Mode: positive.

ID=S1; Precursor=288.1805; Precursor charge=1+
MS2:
81.0700 ... 568 "C6H9+",
84.0810 ... 794 "C5H10N+",
86.0968 ... 551 "C5H12N+",
88.0392 ... 706 "C3H6NO2+",
130.0652 ... 828 "C9H8N+",
179.0333 ... 490,
186.1274 ... 625 "C13H16N+",
243.1497 ... 520,
252.1586 ... 490 "C14H22NO3+",
270.1691 ... 1000 "C14H24NO4+"
$$$$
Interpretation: Ion C14H26NO5+, likely [M+H]+ of C14H25NO5; structure open. Estimated probability 0.73. Retention 158 s.

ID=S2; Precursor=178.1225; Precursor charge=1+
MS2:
58.0656 ... 193 "C3H8N+",
91.0543 ... 134 "C7H7+",
106.0652 ... 348 "C7H8N+",
119.0492 ... 479 "C8H7O+",
122.0964 ... 162 "C8H12N+",
132.0807 ... 81 "C9H10N+",
147.0441 ... 105,
150.0914 ... 1000 "C9H12NO+",
151.0949 ... 111,
178.1226 ... 984 "precursor"
$$$$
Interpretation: Composition C11H16NO+; not identified further. Estimated probability 0.96. Retention 161 s.

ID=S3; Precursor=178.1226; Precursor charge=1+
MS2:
58.0656 ... 192 "C3H8N+",
59.0734 ... 19,
91.0543 ... 115 "C7H7+",
117.0334 ... 19,
119.0492 ... 476 "C8H7O+",
119.0853 ... 14,
120.0525 ... 39,
133.1013 ... 18,
145.0283 ... 52,
178.1227 ... 1000 "precursor"
$$$$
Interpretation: Composition C11H16NO+; not identified further. Estimated probability 1.00. Retention 151 s.
Structure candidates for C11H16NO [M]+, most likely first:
- (3-formylphenyl)methyl-trimethylazanium, C[N+](C)(C)Cc1cccc(C=O)c1 34%
- (2-formylphenyl)methyl-trimethylazanium, C[N+](C)(C)Cc1ccccc1C=O 27%
- trimethyl(phenacyl)azanium, C[N+](C)(C)CC(=O)c1ccccc1 16%
- (4-formylphenyl)methyl-trimethylazanium, C[N+](C)(C)Cc1ccc(C=O)cc1 4%
- other 19%

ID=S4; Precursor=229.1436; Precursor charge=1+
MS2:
57.0340 ... 140 "C3H5O+",
67.0546 ... 517 "C5H7+",
81.0700 ... 81 "C6H9+",
109.1012 ... 1000 "C8H13+",
110.1046 ... 79,
114.0662 ... 82,
119.0854 ... 116 "C9H11+",
155.1068 ... 120 "C9H15O2+",
173.1172 ... 287 "C9H17O3+",
229.1431 ... 354 "precursor"
$$$$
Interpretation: Ion C12H21O4+, likely [M+H]+ of C12H20O4; structure open. Estimated probability 0.95. Retention 161 s.

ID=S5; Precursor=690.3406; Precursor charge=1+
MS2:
70.0655 ... 379 "C4H8N+",
84.0809 ... 38,
86.0966 ... 78 "C5H12N+",
116.0706 ... 138 "C5H10NO2+",
212.0748 ... 43 "C10H14NO2S+",
213.1234 ... 1000 "C10H17N2O3+",
214.1268 ... 100,
301.1207 ... 57,
311.1047 ... 50,
329.1163 ... 76
$$$$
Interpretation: Composition C30H52N5O11S+; not identified further. Estimated probability 0.91. Retention 145 s.

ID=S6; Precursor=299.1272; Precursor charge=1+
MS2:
107.0491 ... 771 "C7H7O+",
133.0647 ... 615 "C9H9O+",
145.0647 ... 224 "C10H9O+",
161.0597 ... 175 "C10H9O2+",
187.0752 ... 419 "C12H11O2+",
205.0858 ... 138 "C12H13O3+",
219.1381 ... 150,
263.1062 ... 524 "C18H15O2+",
281.1165 ... 1000 "C18H17O3+",
282.1200 ... 220
$$$$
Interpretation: [M+H]+ of C18H18O4. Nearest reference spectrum Enterolactone, O=C1OCC(Cc2cccc(O)c2)C1Cc1cccc(O)c1; the fit is partial, so an isomer is as likely. Belongs to Furanoid lignans. Retention 165 s.

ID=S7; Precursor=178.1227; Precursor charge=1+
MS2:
58.0656 ... 214 "C3H8N+",
59.0734 ... 17,
91.0543 ... 123 "C7H7+",
117.0336 ... 16,
119.0492 ... 485 "C8H7O+",
119.0855 ... 53 "C9H11+",
120.0525 ... 46,
133.1012 ... 22 "C10H13+",
145.0284 ... 44,
178.1227 ... 1000 "precursor"
$$$$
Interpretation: Composition C11H16NO+; not identified further. Estimated probability 1.00. Retention 140 s.
Structure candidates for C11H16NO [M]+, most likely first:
- (3-formylphenyl)methyl-trimethylazanium, C[N+](C)(C)Cc1cccc(C=O)c1 8%
- (2-formylphenyl)methyl-trimethylazanium, C[N+](C)(C)Cc1ccccc1C=O 5%
- other 87%

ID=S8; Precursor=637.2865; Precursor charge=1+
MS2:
140.0706 ... 383 "C7H10NO2+",
164.0707 ... 597 "C9H10NO2+",
166.0863 ... 832 "C9H12NO2+",
311.1382 ... 957 "C18H19N2O3+",
312.1440 ... 318,
313.1536 ... 360 "C18H21N2O3+",
337.1177 ... 283 "C19H17N2O4+",
339.1338 ... 276 "C19H19N2O4+",
452.2179 ... 1000 "C25H30N3O5+",
453.2212 ... 290
$$$$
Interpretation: Ion C33H41N4O9+, likely [M+H]+ of C33H40N4O9; structure open. Likely class: Tetrapyrroles and derivatives. Estimated probability 0.91. Retention 158 s.
Structure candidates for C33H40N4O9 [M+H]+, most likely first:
- CC1=C(CCC(=O)O)C(=Cc2[nH]c(CC3NC(=O)C(C(O)CO)=C3C)c(C)c2CCC(=O)O)N=C1C=C1NC(=O)C(C)=C1CCO (in silico) 6%
- Cc1c(C=O)[nH]c(Cc2[nH]c3c(c2C)C(=O)C(C(=O)O)C3c2[nH]c(CC3NC(=O)C(CO)C3C)c(C)c2CCC(=O)O)c1CCO (in silico) 5%
- other 89%

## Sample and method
Source: Mus musculus
Instrument: Q Exactive
Study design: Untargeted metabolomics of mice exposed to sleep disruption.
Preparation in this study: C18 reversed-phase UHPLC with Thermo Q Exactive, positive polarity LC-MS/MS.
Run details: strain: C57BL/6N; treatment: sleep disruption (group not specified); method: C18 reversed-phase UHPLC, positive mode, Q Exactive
Title: ONR MouseStudy
